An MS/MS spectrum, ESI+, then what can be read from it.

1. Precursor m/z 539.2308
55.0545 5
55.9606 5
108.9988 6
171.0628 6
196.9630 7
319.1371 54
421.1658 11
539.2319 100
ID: Unassigned. Elutes at 0.6 min.

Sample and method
Organism: Homo sapiens
Mass spectrometer: Q Exactive
Method: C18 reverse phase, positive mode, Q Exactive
Treatment: sleep restriction/sleep loss
Extract: ethanol-water (9:1)
Material: stool
Time: visit 2
Project: ONR Primary - Stool
Tags: metabolomics, GNPS, Humans, Sleep
Repository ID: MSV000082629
